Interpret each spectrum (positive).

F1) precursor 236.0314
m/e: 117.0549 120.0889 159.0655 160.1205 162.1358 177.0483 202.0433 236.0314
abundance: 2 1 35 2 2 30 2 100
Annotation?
Not annotated. Retention 8.0 min.

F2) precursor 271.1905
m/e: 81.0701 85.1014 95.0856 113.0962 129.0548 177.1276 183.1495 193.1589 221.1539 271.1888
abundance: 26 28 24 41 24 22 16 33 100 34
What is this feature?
Ion C15H27O4+, likely [M+H]+ of C15H26O4; structure open. Retention 8.0 min.
Peak assignments: 271.1888 C15H27O4+ precursor; 221.1539 C14H21O2+ (CH6O2 lost); 193.1589 C13H21O+ (C2H6O3 lost); 177.1276 C12H17O+ (C3H10O3 lost); 129.0548 C6H9O3+; 113.0962 C7H13O+; 95.0856 C7H11+; 85.1014 C6H13+; 81.0701 C6H9+

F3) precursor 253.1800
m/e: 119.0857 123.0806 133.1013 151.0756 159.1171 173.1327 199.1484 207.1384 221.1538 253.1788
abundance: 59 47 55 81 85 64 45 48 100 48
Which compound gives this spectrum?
The ion is C15H25O3+. Retention 8.0 min.
Peak assignments: 253.1788 C15H25O3+ precursor; 221.1538 C14H21O2+ (CH4O lost); 207.1384 C13H19O2+ (C2H6O lost); 199.1484 C15H19+ (3 H2O lost); 173.1327 C13H17+ (C2H8O3 lost); 159.1171 C12H15+ (C3H10O3 lost); 151.0756 C9H11O2+; 133.1013 C10H13+; 123.0806 C8H11O+; 119.0857 C9H11+

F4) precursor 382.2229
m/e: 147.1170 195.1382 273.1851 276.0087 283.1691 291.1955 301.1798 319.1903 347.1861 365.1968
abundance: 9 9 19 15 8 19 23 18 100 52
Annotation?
Ion C20H32NO6+, likely [M+NH4]+ of C20H28O6; structure open. Retention 8.0 min.
Peak assignments: 365.1968 C20H29O6+ (NH3 lost); 347.1861 C20H27O5+ (H2O + NH3 lost); 319.1903 C19H27O4+ (CH5NO2 lost); 301.1798 C19H25O3+ (CH7NO3 lost); 291.1955 C18H27O3+ (C2H5NO3 lost); 283.1691 C19H23O2+ (CH9NO4 lost); 273.1851 C18H25O2+; 195.1382 C12H19O2+; 147.1170 C11H15+

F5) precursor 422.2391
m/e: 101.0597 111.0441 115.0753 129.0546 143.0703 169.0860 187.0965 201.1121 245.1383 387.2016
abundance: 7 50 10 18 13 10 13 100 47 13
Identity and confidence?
Ion C19H36NO9+, likely [M+NH4]+ of C19H32O9; structure open. Retention 8.1 min.
Peak assignments: 387.2016 C19H31O8+ (H2O + NH3 lost); 245.1383 C12H21O5+; 201.1121 C10H17O4+; 187.0965 C9H15O4+; 169.0860 C9H13O3+; 143.0703 C7H11O3+; 129.0546 C6H9O3+; 115.0753 C6H11O2+; 111.0441 C6H7O2+; 101.0597 C5H9O2+

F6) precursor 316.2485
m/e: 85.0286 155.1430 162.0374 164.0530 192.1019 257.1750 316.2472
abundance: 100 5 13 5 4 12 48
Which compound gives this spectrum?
[M+H]+ of CAR 10:0, C17H33NO4 (rule-based lipid annotation). Retention 8.1 min.
Peak assignments: 316.2472 C17H34NO4+ precursor; 257.1750 C14H25O4+ (C3H9N lost); 155.1430 C10H19O+; 85.0286 C4H5O2+

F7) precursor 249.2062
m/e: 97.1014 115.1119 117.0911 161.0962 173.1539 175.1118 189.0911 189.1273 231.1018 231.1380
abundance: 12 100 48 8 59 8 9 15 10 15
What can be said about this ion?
Ion C13H29O4+, likely [M+H]+ of C13H28O4; structure open. Likely class: Organooxygen compounds. Retention 8.1 min.
Peak assignments: 173.1539 C10H21O2+ (C3H8O2 lost); 117.0911 C6H13O2+; 115.1119 C7H15O+; 97.1014 C7H13+

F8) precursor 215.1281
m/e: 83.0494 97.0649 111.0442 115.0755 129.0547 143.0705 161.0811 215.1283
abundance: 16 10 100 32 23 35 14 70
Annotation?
The ion is C11H19O4+. Retention 8.1 min.
Peak assignments: 215.1283 C11H19O4+ precursor; 161.0811 C7H13O4+ (C4H6 lost); 143.0705 C7H11O3+ (C4H8O lost); 129.0547 C6H9O3+ (C5H10O lost); 115.0755 C6H11O2+; 111.0442 C6H7O2+; 97.0649 C6H9O+; 83.0494 C5H7O+

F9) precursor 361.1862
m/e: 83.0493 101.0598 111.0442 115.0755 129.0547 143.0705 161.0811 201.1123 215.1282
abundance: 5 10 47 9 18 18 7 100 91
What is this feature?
The ion is C17H29O8+. Retention 8.1 min.
Peak assignments: 215.1282 C11H19O4+; 201.1123 C10H17O4+; 161.0811 C7H13O4+; 143.0705 C7H11O3+; 129.0547 C6H9O3+; 115.0755 C6H11O2+; 111.0442 C6H7O2+; 101.0598 C5H9O2+; 83.0493 C5H7O+

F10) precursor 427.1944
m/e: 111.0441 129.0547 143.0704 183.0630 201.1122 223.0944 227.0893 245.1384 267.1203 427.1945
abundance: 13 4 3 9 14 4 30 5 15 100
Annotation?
Ion C19H32NaO9+, likely [M+Na]+ of C19H32O9; structure open. Retention 8.2 min.
Peak assignments: 427.1945 C19H32NaO9+ precursor; 267.1203 C12H20NaO5+; 245.1384 C12H21O5+; 227.0893 C9H16NaO5+; 223.0944 C10H16NaO4+; 201.1122 C10H17O4+; 183.0630 C7H12NaO4+; 143.0704 C7H11O3+; 129.0547 C6H9O3+; 111.0441 C6H7O2+

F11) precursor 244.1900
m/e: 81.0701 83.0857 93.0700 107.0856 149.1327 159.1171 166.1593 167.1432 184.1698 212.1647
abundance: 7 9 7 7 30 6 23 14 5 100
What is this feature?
Ion C13H26NO3+, likely [M+H]+ of C13H25NO3; structure open. Likely class: Fatty Acyls. Retention 8.3 min.
Peak assignments: 212.1647 C12H22NO2+ (CH4O lost); 184.1698 C11H22NO+ (C2H4O2 lost); 167.1432 C11H19O+ (C2H7NO2 lost); 166.1593 C11H20N+ (C2H6O3 lost); 159.1171 C12H15+ (CH11NO3 lost); 149.1327 C11H17+ (C2H9NO3 lost); 107.0856 C8H11+; 93.0700 C7H9+; 83.0857 C6H11+; 81.0701 C6H9+

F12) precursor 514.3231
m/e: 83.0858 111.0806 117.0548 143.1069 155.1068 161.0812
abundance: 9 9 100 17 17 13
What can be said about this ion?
Ion C23H48NO11+, likely [M+NH4]+ of C23H44O11; structure open. Retention 8.3 min.
Peak assignments: 161.0812 C7H13O4+; 155.1068 C9H15O2+; 143.1069 C8H15O2+; 117.0548 C5H9O3+; 111.0806 C7H11O+; 83.0858 C6H11+

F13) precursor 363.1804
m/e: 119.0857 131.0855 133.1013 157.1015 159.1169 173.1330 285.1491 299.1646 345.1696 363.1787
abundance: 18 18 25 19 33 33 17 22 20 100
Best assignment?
Ion C20H27O6+, likely [M+H]+ of C20H26O6; structure open. Retention 8.3 min.
Peak assignments: 363.1787 C20H27O6+ precursor; 345.1696 C20H25O5+ (H2O lost); 299.1646 C19H23O3+ (CH2O2 + H2O lost); 285.1491 C18H21O3+ (C2H6O3 lost); 173.1330 C13H17+; 159.1169 C12H15+; 157.1015 C12H13+; 133.1013 C10H13+; 131.0855 C10H11+; 119.0857 C9H11+

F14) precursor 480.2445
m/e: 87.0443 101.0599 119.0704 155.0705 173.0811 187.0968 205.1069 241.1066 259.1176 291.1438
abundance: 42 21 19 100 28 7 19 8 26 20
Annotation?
Ion C21H38NO11+, likely [M+NH4]+ of C21H34O11; structure open. Likely class: Carboxylic acids and derivatives. Retention 8.5 min.
Peak assignments: 291.1438 C13H23O7+; 259.1176 C12H19O6+; 241.1066 C12H17O5+; 205.1069 C9H17O5+; 187.0968 C9H15O4+; 173.0811 C8H13O4+; 155.0705 C8H11O3+; 119.0704 C5H11O3+; 101.0599 C5H9O2+; 87.0443 C4H7O2+
Possible structures for C21H34O11 [M+NH4]+ (probability): COC(=O)CC(C)OC(=O)CC(C)OC(=O)CC(C)OC(=O)CC(C)OC(=O)CC(C)O (in silico): 0.18; something else: 0.82

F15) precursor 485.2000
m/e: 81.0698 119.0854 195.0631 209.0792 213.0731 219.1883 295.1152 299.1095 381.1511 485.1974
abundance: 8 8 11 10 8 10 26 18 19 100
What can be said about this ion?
Ion C21H34NaO11+, likely [M+Na]+ of C21H34O11; structure open. Retention 8.5 min.
Peak assignments: 485.1974 C21H34NaO11+ precursor; 295.1152 C13H20NaO6+; 213.0731 C8H14NaO5+; 209.0792 C9H14NaO4+; 195.0631 C8H12NaO4+; 119.0854 C9H11+; 81.0698 C6H9+

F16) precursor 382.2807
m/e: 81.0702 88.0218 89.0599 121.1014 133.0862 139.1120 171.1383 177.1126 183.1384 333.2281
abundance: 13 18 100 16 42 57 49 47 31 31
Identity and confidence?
Ion C18H40NO7+, likely [M+NH4]+ of C18H36O7; structure open. Retention 8.6 min.
Peak assignments: 333.2281 C17H33O6+ (CH7NO lost); 183.1384 C11H19O2+; 177.1126 C8H17O4+; 171.1383 C10H19O2+; 139.1120 C9H15O+; 133.0862 C6H13O3+; 121.1014 C9H13+; 89.0599 C4H9O2+; 81.0702 C6H9+

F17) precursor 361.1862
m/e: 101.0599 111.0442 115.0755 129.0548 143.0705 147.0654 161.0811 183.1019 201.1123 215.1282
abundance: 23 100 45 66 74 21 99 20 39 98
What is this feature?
The ion is C17H29O8+. Retention 8.7 min.
Peak assignments: 215.1282 C11H19O4+; 201.1123 C10H17O4+; 183.1019 C10H15O3+; 161.0811 C7H13O4+; 147.0654 C6H11O4+; 143.0705 C7H11O3+; 129.0548 C6H9O3+; 115.0755 C6H11O2+; 111.0442 C6H7O2+; 101.0599 C5H9O2+

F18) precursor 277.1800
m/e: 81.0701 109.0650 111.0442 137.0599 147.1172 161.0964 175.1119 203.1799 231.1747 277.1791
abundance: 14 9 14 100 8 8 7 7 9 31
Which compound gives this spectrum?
The ion is C17H25O3+. Retention 8.9 min.
Peak assignments: 277.1791 C17H25O3+ precursor; 231.1747 C16H23O+ (CH2O2 lost); 203.1799 C15H23+ (C2H2O3 lost); 175.1119 C12H15O+; 161.0964 C11H13O+; 147.1172 C11H15+; 137.0599 C8H9O2+; 111.0442 C6H7O2+; 109.0650 C7H9O+; 81.0701 C6H9+

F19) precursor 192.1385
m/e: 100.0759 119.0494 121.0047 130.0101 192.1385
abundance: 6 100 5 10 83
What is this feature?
The ion is C12H18NO+. Retention 8.9 min.
Peak assignments: 192.1385 C12H18NO+ precursor; 119.0494 C8H7O+ (C4H11N lost); 100.0759 C5H10NO+ (C7H8 lost)

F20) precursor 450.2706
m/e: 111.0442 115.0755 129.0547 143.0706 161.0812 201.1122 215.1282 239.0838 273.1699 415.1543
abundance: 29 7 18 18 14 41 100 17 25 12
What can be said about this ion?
Ion C21H40NO9+, likely [M+NH4]+ of C21H36O9; structure open. Retention 8.9 min.
Peak assignments: 273.1699 C14H25O5+; 215.1282 C11H19O4+; 201.1122 C10H17O4+; 161.0812 C7H13O4+; 143.0706 C7H11O3+; 129.0547 C6H9O3+; 115.0755 C6H11O2+; 111.0442 C6H7O2+

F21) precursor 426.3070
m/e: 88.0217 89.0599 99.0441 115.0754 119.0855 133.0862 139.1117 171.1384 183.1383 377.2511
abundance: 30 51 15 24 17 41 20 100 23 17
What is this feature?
Ion C20H44NO8+, likely [M+NH4]+ of C20H40O8; structure open. Retention 8.9 min.
Peak assignments: 183.1383 C11H19O2+; 171.1384 C10H19O2+; 139.1117 C9H15O+; 133.0862 C6H13O3+; 119.0855 C9H11+; 115.0754 C6H11O2+; 99.0441 C5H7O2+; 89.0599 C4H9O2+

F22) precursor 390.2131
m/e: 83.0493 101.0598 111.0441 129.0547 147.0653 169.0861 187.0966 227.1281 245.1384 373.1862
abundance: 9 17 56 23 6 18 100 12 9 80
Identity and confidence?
The ion is C18H32NO8+. Likely class: Carboxylic acids and derivatives. Retention 9.0 min.
Peak assignments: 373.1862 C18H29O8+ (NH3 lost); 245.1384 C12H21O5+; 227.1281 C12H19O4+; 187.0966 C9H15O4+; 169.0861 C9H13O3+; 147.0653 C6H11O4+; 129.0547 C6H9O3+; 111.0441 C6H7O2+; 101.0598 C5H9O2+; 83.0493 C5H7O+

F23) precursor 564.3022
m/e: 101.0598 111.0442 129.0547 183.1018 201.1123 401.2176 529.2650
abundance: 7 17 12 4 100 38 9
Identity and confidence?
The ion is C26H46NO12+. Likely class: Carboxylic acids and derivatives. Retention 9.0 min.
Peak assignments: 529.2650 C26H41O11+ (H2O + NH3 lost); 401.2176 C20H33O8+; 201.1123 C10H17O4+; 183.1018 C10H15O3+; 129.0547 C6H9O3+; 111.0442 C6H7O2+; 101.0598 C5H9O2+

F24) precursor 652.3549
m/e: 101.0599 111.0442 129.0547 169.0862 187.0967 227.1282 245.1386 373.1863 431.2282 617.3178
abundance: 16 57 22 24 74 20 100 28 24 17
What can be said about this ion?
Ion C30H54NO14+, likely [M+NH4]+ of C30H50O14; structure open. Retention 9.0 min.
Peak assignments: 617.3178 C30H49O13+ (H2O + NH3 lost); 431.2282 C21H35O9+; 373.1863 C18H29O8+; 245.1386 C12H21O5+; 227.1282 C12H19O4+; 187.0967 C9H15O4+; 169.0862 C9H13O3+; 129.0547 C6H9O3+; 111.0442 C6H7O2+; 101.0599 C5H9O2+

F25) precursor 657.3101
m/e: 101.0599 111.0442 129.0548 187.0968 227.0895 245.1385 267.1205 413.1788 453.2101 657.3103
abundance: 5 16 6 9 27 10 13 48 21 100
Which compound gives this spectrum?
Ion C30H50NaO14+, likely [M+Na]+ of C30H50O14; structure open. Likely class: Carboxylic acids and derivatives. Retention 9.1 min.
Peak assignments: 657.3103 C30H50NaO14+ precursor; 453.2101 C21H34NaO9+; 413.1788 C18H30NaO9+; 267.1205 C12H20NaO5+; 245.1385 C12H21O5+; 227.0895 C9H16NaO5+; 187.0968 C9H15O4+; 129.0548 C6H9O3+; 111.0442 C6H7O2+; 101.0599 C5H9O2+

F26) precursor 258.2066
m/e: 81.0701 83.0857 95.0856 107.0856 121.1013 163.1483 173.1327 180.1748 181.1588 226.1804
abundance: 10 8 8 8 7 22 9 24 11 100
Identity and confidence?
The ion is C14H28NO3+. Likely class: Fatty Acyls. Retention 9.1 min.
Peak assignments: 226.1804 C13H24NO2+ (CH4O lost); 181.1588 C12H21O+ (C2H7NO2 lost); 180.1748 C12H22N+ (C2H6O3 lost); 173.1327 C13H17+ (CH11NO3 lost); 163.1483 C12H19+ (C2H9NO3 lost); 121.1013 C9H13+; 107.0856 C8H11+; 95.0856 C7H11+; 83.0857 C6H11+; 81.0701 C6H9+

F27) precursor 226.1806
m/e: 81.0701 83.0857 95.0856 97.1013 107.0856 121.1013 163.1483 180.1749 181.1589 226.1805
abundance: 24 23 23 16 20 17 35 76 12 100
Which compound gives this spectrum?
Level 3: related to the [M+H-H2O]+ ion of Brassylic acid, O=C(O)CCCCCCCCCCCC(=O)O, with +HN -O (-0.9840 Da). 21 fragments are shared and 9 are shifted. Ion formula C13H24NO2+. Reads as O replaced by NH (such as acid to amide). The formula is firmer than the structure. May be an in-source fragment of F26. Retention 9.1 min.
Peak assignments: 226.1805 C13H24NO2+ precursor; 181.1589 C12H21O+ (CH3NO lost); 180.1749 C12H22N+ (CH2O2 lost); 163.1483 C12H19+ (CH5NO2 lost); 121.1013 C9H13+; 107.0856 C8H11+; 97.1013 C7H13+; 95.0856 C7H11+; 83.0857 C6H11+; 81.0701 C6H9+

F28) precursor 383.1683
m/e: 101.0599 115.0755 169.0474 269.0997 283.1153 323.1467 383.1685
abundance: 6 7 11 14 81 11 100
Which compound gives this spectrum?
Ion C17H28NaO8+, likely [M+Na]+ of C17H28O8; structure open. Likely class: Carboxylic acids and derivatives. Retention 9.1 min.
Peak assignments: 383.1685 C17H28NaO8+ precursor; 323.1467 C15H24NaO6+ (C2H4O2 lost); 283.1153 C12H20NaO6+; 269.0997 C11H18NaO6+; 169.0474 C6H10NaO4+; 115.0755 C6H11O2+; 101.0599 C5H9O2+

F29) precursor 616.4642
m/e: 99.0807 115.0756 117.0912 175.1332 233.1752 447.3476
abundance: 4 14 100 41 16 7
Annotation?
PPG (10), CC(O)COC(C)COC(C)COC(C)COC(C)COC(C)COC(C)COC(C)COC(C)COC(C)CO or a close isomer (C30H62O11, [M+NH4]+). Likely class: Organooxygen compounds. Retention 9.1 min.
Peak assignments: 233.1752 C12H25O4+; 175.1332 C9H19O3+; 117.0912 C6H13O2+; 115.0756 C6H11O2+; 99.0807 C6H11O+
Possible structures for C30H62O11 [M+NH4]+ (probability): PPG (10), CC(O)COC(C)COC(C)COC(C)COC(C)COC(C)COC(C)COC(C)COC(C)COC(C)CO: 0.48; CC(O)COC(C)COC(C)COC(C)COC(C)COCC(C)OCC(C)OCC(C)OCC(C)OCC(C)O: 0.10; something else: 0.42

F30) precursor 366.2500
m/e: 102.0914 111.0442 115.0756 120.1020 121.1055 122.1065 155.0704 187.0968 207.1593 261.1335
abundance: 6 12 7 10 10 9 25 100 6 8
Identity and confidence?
Ion C17H36NO7+, likely [M+NH4]+ of C17H32O7; structure open. Retention 9.3 min.
Peak assignments: 207.1593 C10H23O4+; 187.0968 C9H15O4+; 155.0704 C8H11O3+; 115.0756 C6H11O2+; 111.0442 C6H7O2+
Possible structures for C17H32O7 [M+NH4]+ (probability): CCCCOCCOCCOCCOC(=O)CCCCC(=O)OC (in silico): 0.15; something else: 0.85

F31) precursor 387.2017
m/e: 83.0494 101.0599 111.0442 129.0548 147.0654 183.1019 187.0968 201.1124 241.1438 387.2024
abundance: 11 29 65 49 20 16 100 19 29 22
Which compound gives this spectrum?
The ion is C19H31O8+. Retention 9.5 min.
Peak assignments: 387.2024 C19H31O8+ precursor; 241.1438 C13H21O4+; 201.1124 C10H17O4+; 187.0968 C9H15O4+; 183.1019 C10H15O3+; 147.0654 C6H11O4+; 129.0548 C6H9O3+; 111.0442 C6H7O2+; 101.0599 C5H9O2+; 83.0494 C5H7O+

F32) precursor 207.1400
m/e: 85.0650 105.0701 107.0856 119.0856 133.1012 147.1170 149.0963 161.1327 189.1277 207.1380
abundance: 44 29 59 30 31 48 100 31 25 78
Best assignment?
The ion is C13H19O2+. Retention 9.5 min.
Peak assignments: 207.1380 C13H19O2+ precursor; 189.1277 C13H17O+ (H2O lost); 161.1327 C12H17+ (CH2O2 lost); 149.0963 C10H13O+ (C3H6O lost); 147.1170 C11H15+ (C2H4O2 lost); 133.1012 C10H13+ (C3H6O2 lost); 119.0856 C9H11+ (C4H8O2 lost); 107.0856 C8H11+; 105.0701 C8H9+; 85.0650 C5H9O+

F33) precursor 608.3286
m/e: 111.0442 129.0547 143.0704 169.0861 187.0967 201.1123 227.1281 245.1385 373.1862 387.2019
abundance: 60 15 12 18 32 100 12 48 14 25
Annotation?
Ion C28H50NO13+, likely [M+NH4]+ of C28H46O13; structure open. Retention 9.6 min.
Peak assignments: 387.2019 C19H31O8+; 373.1862 C18H29O8+; 245.1385 C12H21O5+; 227.1281 C12H19O4+; 201.1123 C10H17O4+; 187.0967 C9H15O4+; 169.0861 C9H13O3+; 143.0704 C7H11O3+; 129.0547 C6H9O3+; 111.0442 C6H7O2+

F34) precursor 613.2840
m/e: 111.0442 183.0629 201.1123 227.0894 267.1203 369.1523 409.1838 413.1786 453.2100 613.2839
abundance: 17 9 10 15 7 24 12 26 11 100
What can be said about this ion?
Ion C28H46NaO13+, likely [M+Na]+ of C28H46O13; structure open. Retention 9.6 min.
Peak assignments: 613.2839 C28H46NaO13+ precursor; 453.2100 C21H34NaO9+; 413.1786 C18H30NaO9+; 409.1838 C19H30NaO8+; 369.1523 C16H26NaO8+; 267.1203 C12H20NaO5+; 227.0894 C9H16NaO5+; 201.1123 C10H17O4+; 183.0629 C7H12NaO4+; 111.0442 C6H7O2+

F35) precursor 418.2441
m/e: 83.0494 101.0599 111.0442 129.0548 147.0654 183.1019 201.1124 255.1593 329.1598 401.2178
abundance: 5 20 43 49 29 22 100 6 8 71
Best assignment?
The ion is C20H36NO8+. Retention 9.6 min.
Peak assignments: 401.2178 C20H33O8+ (NH3 lost); 329.1598 C16H25O7+ (C4H11NO lost); 255.1593 C14H23O4+; 201.1124 C10H17O4+; 183.1019 C10H15O3+; 147.0654 C6H11O4+; 129.0548 C6H9O3+; 111.0442 C6H7O2+; 101.0599 C5H9O2+; 83.0494 C5H7O+

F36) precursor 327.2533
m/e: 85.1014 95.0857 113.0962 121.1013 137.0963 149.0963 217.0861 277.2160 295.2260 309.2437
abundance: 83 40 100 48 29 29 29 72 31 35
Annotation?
Ion C19H35O4+, likely [M+H]+ of C19H34O4; structure open. Likely class: Fatty Acyls. Retention 9.6 min.
Peak assignments: 309.2437 C19H33O3+ (H2O lost); 277.2160 C18H29O2+ (CH6O2 lost); 149.0963 C10H13O+; 137.0963 C9H13O+; 121.1013 C9H13+; 113.0962 C7H13O+; 95.0857 C7H11+; 85.1014 C6H13+

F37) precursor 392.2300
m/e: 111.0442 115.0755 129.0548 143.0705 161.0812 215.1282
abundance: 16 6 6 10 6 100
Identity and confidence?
Ion C18H34NO8+, likely [M+NH4]+ of C18H30O8; structure open. Retention 9.7 min.
Peak assignments: 215.1282 C11H19O4+; 161.0812 C7H13O4+; 143.0705 C7H11O3+; 129.0548 C6H9O3+; 115.0755 C6H11O2+; 111.0442 C6H7O2+
Possible structures for C18H30O8 [M+NH4]+ (probability): COC(=O)CCCCC(=O)OCCCCOC(=O)CCCCC(=O)OC: 0.26; something else: 0.74

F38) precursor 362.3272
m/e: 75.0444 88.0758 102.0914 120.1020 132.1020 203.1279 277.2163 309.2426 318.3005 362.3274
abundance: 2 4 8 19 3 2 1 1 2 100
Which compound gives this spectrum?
Ion C20H44NO4+, likely [M]+ of C20H44NO4; structure open. Likely class: Organonitrogen compounds. Retention 9.9 min.
Peak assignments: 362.3274 C20H44NO4+ precursor; 318.3005 C18H40NO3+ (C2H4O lost); 132.1020 C6H14NO2+; 120.1020 C5H14NO2+; 102.0914 C5H12NO+; 88.0758 C4H10NO+; 75.0444 C3H7O2+

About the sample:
Source given for the study: environmental samples
MS platform: Q Exactive
Sample: setting: coral reef, Moorea; material: reef seawater dissolved organic matter (PPL extract); extract: solid-phase extraction (PPL)
Data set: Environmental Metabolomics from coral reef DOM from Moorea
